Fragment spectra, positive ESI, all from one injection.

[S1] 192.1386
strong (>30%): 133.065 [C9H9O+ loss of C3H9N] 192.139 [C12H18NO+ (precursor)] 105.070 [C8H9+ loss of C4H9NO]
medium (5-30%): 184.957 148.076 [C9H10NO+ loss of C3H8] 146.060 166.946 147.068
weak (<5%): 186.936
What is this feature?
The ion is C12H18NO+. (p = 1.00). Eluted at 437 s.
Chance of each structure for C12H18NO [M]+: 45% (4-acetylphenyl)methyl-trimethylazanium, CC(=O)c1ccc(C[N+](C)(C)C)cc1; 55% not listed

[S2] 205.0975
strong (>30%): 146.060 [C9H8NO+ loss of C2H5NO] 188.071 [C11H10NO2+ loss of NH3]
medium (5-30%): 118.065 [C8H8N+ loss of C3H5NO2] 144.081 [C10H10N+ loss of CH3NO2] 159.092 [C10H11N2+ loss of CH2O2] 205.100 [C11H13N2O2+ (precursor)] 132.081 [C9H10N+ loss of C2H3NO2] 170.060 [C11H8NO+ loss of H2O + NH3]
Which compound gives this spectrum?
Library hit: Tryptophan; C11H12N2O2; [M+H]+; NC(Cc1c[nH]c2ccccc12)C(=O)O. The isomer O=C(O)CNCc1c[nH]c2ccccc12 fits about as well. Class: Organoheterocyclic compounds > Indoles and derivatives. Eluted at 450 s.

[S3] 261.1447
strong (>30%): 86.097 [C5H12N+ loss of C6H9NO5] 132.102 [C6H14NO2+ loss of C5H7NO3] 84.045 [C4H6NO+ loss of C7H15NO4]
medium (5-30%): 198.113 [C10H16NO3+ loss of CH5NO2] 244.118 [C11H18NO5+ loss of NH3] 130.050 [C5H8NO3+ loss of C6H13NO2] 142.050 [C6H8NO3+ loss of C5H13NO2]
What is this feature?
gamma-Glutamylleucine, C11H20N2O5, [M+H]+, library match (level 2). SMILES CC(C)CC(NC(=O)CCC(N)C(=O)O)C(=O)O A positional isomer or stereoisomer could give the same spectrum. (Carboxylic acids and derivatives). Eluted at 469 s.

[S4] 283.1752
strong (>30%): 89.060 [C4H9O2+ (*CCOCCO)] 133.086 [C6H13O3+ (*CCOCCOCCO)]
medium (5-30%): 177.113 [C8H17O4+ (*CCOCCOCCOCCO)]
weak (<5%): 107.070
Annotation?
Hexaethylene glycol, C12H26O7, [M+H]+, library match (level 2). SMILES O(CCOCCO)CCOCCOCCOCCO. Compound class: Organic oxygen compounds > Organooxygen compounds. Eluted at 471 s.

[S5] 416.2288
strong (>30%): 216.124 [C10H18NO4+] 416.229 [C20H34NO8+ (precursor)] 123.117 [C9H15+] 159.066 [C7H11O4+] 202.108 [C9H16NO4+]
medium (5-30%): 81.070 [C6H9+] 99.044 [C5H7O2+] 145.050 [C6H9O4+] 84.081 [C5H10N+] 102.092 [C5H12NO+] 115.039 [C5H7O3+]
weak (<5%): 242.139 [C12H20NO4+ loss of C8H14O4] 176.092 [C7H14NO4+]
What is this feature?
C20H34NO8+; most likely C20H33NO8 as [M+H]+. No structure assigned. (p = 0.95). Eluted at 476 s.

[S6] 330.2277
strong (>30%): 116.107 [C6H14NO+] 330.228 [C17H32NO5+ (precursor)]
medium (5-30%): 123.117 [C9H15+] 81.070 [C6H9+] 84.081 [C5H10N+] 76.076 [C3H10NO+] 115.039 [C5H7O3+]
weak (<5%): 142.123 [C8H16NO+ loss of C9H16O4]
Which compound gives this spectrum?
C17H32NO5+; most likely C17H31NO5 as [M+H]+. No structure assigned. Likely class: Fatty Acyls. (p = 0.97). Eluted at 477 s.
Chance of each structure for C17H31NO5 [M+H]+: 9% COCCN1C(C)(C)CC(OC(=O)CCCC(=O)O)CC1(C)C (in silico); 6% COCCN1C(C)(C)CC(OC(=O)CCC(=O)OC)CC1(C)C (in silico); 85% not listed

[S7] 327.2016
strong (>30%): 89.060 [C4H9O2+ (*CCOCCO)] 133.086 [C6H13O3+ (*CCOCCOCCO)]
medium (5-30%): 177.113 [C8H17O4+ (*CCOCCOCCOCCO)] 107.071 [C4H11O3+ (*OCCOCCO)]
Best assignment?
Best structure, with high confidence: heptaethylene glycol, OCCOCCOCCOCCOCCOCCOCCO (C14H30O8, [M+H]+). Likely class: Organooxygen compounds. (p = 0.98). Eluted at 480 s.
Chance of each structure for C14H30O8 [M+H]+: 98% heptaethylene glycol, OCCOCCOCCOCCOCCOCCOCCO; 2% not listed

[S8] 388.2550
strong (>30%): 89.060 [C4H9O2+ (*CCOCCO)] 133.086 [C6H13O3+ (*CCOCCOCCO)]
medium (5-30%): 371.228 [C16H35O9+ loss of NH3] 177.112 [C8H17O4+ (*CCOCCOCCOCCO)]
weak (<5%): 107.070 [C4H11O3+ (*OCCOCCO)]
What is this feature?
Best structure, with high confidence: Octaethylene glycol, OCCOCCOCCOCCOCCOCCOCCOCCO (C16H34O9, [M+NH4]+). Likely class: Organooxygen compounds. (p = 0.91). Eluted at 485 s.
Chance of each structure for C16H34O9 [M+NH4]+: 91% Octaethylene glycol, OCCOCCOCCOCCOCCOCCOCCOCCO; 9% not listed

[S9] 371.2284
strong (>30%): 89.060 [C4H9O2+ (*CCOCCO)] 133.086 [C6H13O3+ (*CCOCCOCCO)]
medium (5-30%): 177.113 [C8H17O4+ (*CCOCCOCCOCCO)] 123.117 [C9H15+] 202.108
weak (<5%): 107.071 [C4H11O3+ (*OCCOCCO)] 81.070 [C6H9+]
Identity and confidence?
Best structure, with high confidence: Octaethylene glycol, OCCOCCOCCOCCOCCOCCOCCOCCO (C16H34O9, [M+H]+). Likely class: Organooxygen compounds. (p = 0.91). Eluted at 486 s.
Chance of each structure for C16H34O9 [M+H]+: 91% Octaethylene glycol, OCCOCCOCCOCCOCCOCCOCCOCCO; 9% not listed

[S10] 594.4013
strong (>30%): 576.390 [C33H54NO7+ loss of H2O] 255.211 [C19H27+]
medium (5-30%): 594.402 [C33H56NO8+ (precursor)] 161.133 [C12H17+] 84.081 [C5H10N+] 435.274 [C25H39O6+ loss of C8H17NO2] 147.117 [C11H15+] 112.076 [C6H10NO+] 159.117 [C12H15+] 577.377 [C33H53O8+ loss of NH3] 145.101 [C11H13+] 273.221 [C19H29O+] 91.039 [C3H7O3+]
weak (<5%): 85.029 [C4H5O2+] 107.086 [C8H11+] 131.086 [C10H11+] 173.133 [C13H17+]
Annotation?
C33H56NO8+; most likely C33H55NO8 as [M+H]+. No structure assigned. Likely class: Steroids and steroid derivatives. (p = 0.97). Eluted at 492 s.
Chance of each structure for C33H55NO8 [M+H]+: 12% CC1CNC2(OC3CC4C5CCC6CC(OC7OC(CO)C(O)C(O)C7O)CCC6(C)C5CCC4(C)C3C2C)C(O)C1 (in silico); 88% not listed

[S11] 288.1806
strong (>30%): 74.060 [C3H8NO+] 288.182 [C14H26NO5+ (precursor)]
medium (5-30%): 156.139 [C9H18NO+ loss of C5H8O4] 100.076 [C5H10NO+ loss of C9H16O4] 123.117 [C9H15+ loss of C5H11NO5] 72.081 [C4H10N+]
weak (<5%): 190.123 [C12H16NO+ loss of C2H10O4] 81.070 [C6H9+]
Best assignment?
C14H26NO5+; most likely C14H25NO5 as [M+H]+. No structure assigned. (p = 0.98). Eluted at 492 s.
Chance of each structure for C14H25NO5 [M+H]+: 16% COC(=O)CCC(=O)OC1CC(C)(C)N(O)C(C)(C)C1; 11% CC1(C)CC(OC(=O)CCCC(=O)O)CC(C)(C)N1O (in silico); 4% CC(CC(=O)O)C(=O)OC1CC(C)(C)N(O)C(C)(C)C1; 69% not listed

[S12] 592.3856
strong (>30%): 574.375 [C33H52NO7+ loss of H2O]
medium (5-30%): 112.076 [C6H10NO+] 84.081 [C5H10N+] 592.383 [C33H54NO8+ (precursor)] 253.196 [C19H25+] 157.102 [C12H13+] 147.117 [C11H15+]
Identity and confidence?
The ion is C33H54NO8+. Likely class: Steroids and steroid derivatives. (p = 1.00). Eluted at 493 s.

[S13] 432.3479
strong (>30%): 414.338 [C27H44NO2+ loss of H2O]
medium (5-30%): 273.221 [C19H29O+ loss of C8H17NO2] 161.133 [C12H17+] 112.076 [C6H10NO+] 432.347 [C27H46NO3+ (precursor)] 84.081 [C5H10N+] 255.211 [C19H27+ loss of C8H19NO3]
weak (<5%): 216.124 217.127 218.129
Annotation?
C27H46NO3+; most likely C27H45NO3 as [M+H]+. No structure assigned. Likely class: Steroids and steroid derivatives. (p = 0.96). Eluted at 496 s.
Chance of each structure for C27H45NO3 [M+H]+: 10% CC1CNC2(OC3CC4C5CCC6CC(O)CCC6(C)C5CCC4(C)C3C2C)C(O)C1; 90% not listed

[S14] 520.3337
strong (>30%): 89.060 [C4H9O2+ (*CCOCCO)] 133.086 [C6H13O3+ (*CCOCCOCCO)]
medium (5-30%): 177.112 [C8H17O4+ (*CCOCCOCCOCCO)] 503.309 [C22H47O12+ loss of NH3] 87.044 [C4H7O2+]
weak (<5%): 447.348
Best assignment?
[M+NH4]+, C22H46O12, OCCOCCOCCOCCOCCOCCOCCOCCOCCOCCOCCO, undecaethylene glycol [level 2]. Class: Organic oxygen compounds > Organooxygen compounds. Eluted at 500 s.

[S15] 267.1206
strong (>30%): 267.120 [C12H20NaO5+ (precursor)]
medium (5-30%): 209.079 [C9H14NaO4+ loss of C3H6O] 179.104 [C9H16NaO2+ loss of C3H4O3] 220.906 123.042 [C5H8NaO2+ loss of C7H12O3]
weak (<5%): 249.110 [C12H18NaO4+ loss of H2O] 221.116 [C11H18NaO3+ loss of CH2O2] 249.148 105.070 [C8H9+ loss of C4H11NaO5] 95.086 [C7H11+ loss of C5H9NaO5] 81.070 [C6H9+ loss of C6H11NaO5] 210.922 81.034 [C5H5O+ loss of C7H15NaO4] 109.065 [C7H9O+ loss of C5H11NaO4] 125.060 [C7H9O2+ loss of C5H11NaO3] 231.100
Best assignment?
C12H20NaO5+; most likely C12H20O5 as [M+Na]+. No structure assigned. (p = 0.96). Eluted at 505 s.

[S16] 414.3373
strong (>30%): 414.337 [C27H44NO2+ (precursor)]
medium (5-30%): 396.327 [C27H42NO+ loss of H2O] 253.195 [C19H25+ loss of C8H19NO2] 157.102 [C12H13+] 271.206 [C19H27O+ loss of C8H17NO]
weak (<5%): 159.117 [C12H15+] 126.128 [C8H16N+] 147.117 [C11H15+] 70.066 [C4H8N+] 121.101 [C9H13+] 133.101 [C10H13+] 109.101 [C8H13+] 145.101 [C11H13+] 124.112 [C8H14N+] 175.112 [C12H15O+] 107.086 [C8H11+] 171.117 [C13H15+] 114.091 [C6H12NO+] 197.133 [C15H17+] 81.070 [C6H9+] 131.086 [C10H11+] 211.148 [C16H19+]
Annotation?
Putatively Solasodine (C27H43NO2, [M+H]+): C12(C)CCC3C(CC=C4CC(O)CCC43C)C1CC1OC3(CCC(C)CN3)C(C)C12. Belongs to Steroids and steroid derivatives. Eluted at 511 s.

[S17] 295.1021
strong (>30%): 73.029 [C3H5O2+] 97.029 [C5H5O2+ loss of C6H14O7] 115.039 [C5H7O3+ loss of C6H12O6] 85.029 [C4H5O2+]
medium (5-30%): 127.039 [C6H7O3+ loss of C5H12O6] 145.050 [C6H9O4+ loss of C5H10O5] 133.050 [C5H9O4+ loss of C6H10O5] 207.100 237.110 71.013 [C3H3O2+] 87.044 [C4H7O2+]
Annotation?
Ion formula probably C11H19O9+. (p = 0.54). Eluted at 512 s.
Chance of each structure for C11H20O10 [M+H-H2O]+: 30% Vicianose, OC1COC(OCC2OC(O)C(O)C(O)C2O)C(O)C1O; 70% not listed

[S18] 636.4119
strong (>30%): 576.391 [C33H54NO7+ loss of C2H4O2] 255.211 [C19H27+] 636.412 [C35H58NO9+ (precursor)] 161.133 [C12H17+]
medium (5-30%): 131.086 [C10H11+] 149.096 [C10H13O+] 147.117 [C11H15+] 84.081 [C5H10N+] 435.275 [C25H39O6+] 145.101 [C11H13+] 547.363 [C32H51O7+ loss of C3H7NO2] 85.029 [C4H5O2+] 91.039 [C3H7O3+] 159.117 [C12H15+] 107.086 [C8H11+] 163.112 [C11H15O+] 105.070 [C8H9+] 121.101 [C9H13+] 558.380 [C33H52NO6+ loss of C2H6O3] 140.107 [C8H14NO+] 97.029 [C5H5O2+] 173.133 [C13H17+]
Identity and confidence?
C35H58NO9+; most likely C35H57NO9 as [M+H]+. No structure assigned. Likely class: Steroids and steroid derivatives. (p = 0.94). Eluted at 513 s.
Chance of each structure for C35H57NO9 [M+H]+: 18% CC(=O)OC1CC(C)CNC12OC1CC3C4CCC5CC(OC6OC(CO)C(O)C(O)C6O)CCC5(C)C4CCC3(C)C1C2C (in silico); 82% not listed

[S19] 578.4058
strong (>30%): 578.406 [C33H56NO7+ (precursor)]
medium (5-30%): 161.133 [C12H17+] 255.211 [C19H27+] 560.396 [C33H54NO6+ loss of H2O] 147.117 [C11H15+]
weak (<5%): 70.066 [C4H8N+] 126.128 [C8H16N+] 91.039 [C3H7O3+] 159.117 [C12H15+] 85.029 [C4H5O2+] 124.112 [C8H14N+] 105.070 [C8H9+] 97.029 [C5H5O2+] 145.101 [C11H13+] 173.133 [C13H17+] 114.092 [C6H12NO+] 107.086 [C8H11+] 81.070 [C6H9+] 133.101 [C10H13+] 95.086 [C7H11+] 119.086 [C9H11+] 73.029 [C3H5O2+]
Best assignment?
The ion is C33H56NO7+. Likely class: Steroids and steroid derivatives. (p = 1.00). Eluted at 513 s.

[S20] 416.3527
strong (>30%): 416.353 [C27H46NO2+ (precursor)]
medium (5-30%): 161.133 [C12H17+] 398.343 [C27H44NO+ loss of H2O] 255.211 [C19H27+ loss of C8H19NO2] 273.221 [C19H29O+ loss of C8H17NO]
weak (<5%): 147.117 [C11H15+] 70.066 [C4H8N+] 126.128 [C8H16N+] 159.117 [C12H15+] 124.112 [C8H14N+] 107.086 [C8H11+] 145.101 [C11H13+] 105.070 [C8H9+] 114.092 [C6H12NO+] 135.117 [C10H15+] 173.133 [C13H17+] 133.101 [C10H13+] 121.101 [C9H13+] 95.086 [C7H11+] 119.086 [C9H11+] 109.101 [C8H13+] 163.113 [C11H15O+]
Identity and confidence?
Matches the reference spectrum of Tomatidine. Formula C27H45NO2, ion [M+H]+, structure C1(C)C2C(CC3C4CCC5CC(O)CCC5(C)C4CCC32C)OC12CCC(C)CN2. (Lipids and lipid-like molecules / Steroids and steroid derivatives). Eluted at 514 s.

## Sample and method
Organism or sample type: Solanum lycopersicum
Instrument: Q Exactive
Study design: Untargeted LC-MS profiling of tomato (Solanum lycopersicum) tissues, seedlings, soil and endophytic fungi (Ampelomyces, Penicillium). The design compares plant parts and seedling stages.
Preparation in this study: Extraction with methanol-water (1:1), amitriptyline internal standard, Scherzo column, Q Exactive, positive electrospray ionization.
Sample metadata: material: Surface; method: Scherzo column, positive ESI, Q Exactive; extract: moist swab (50% ethanol)
Title: Tomato Endophyte Positive Mode
Tags: Tomato, Endophyte
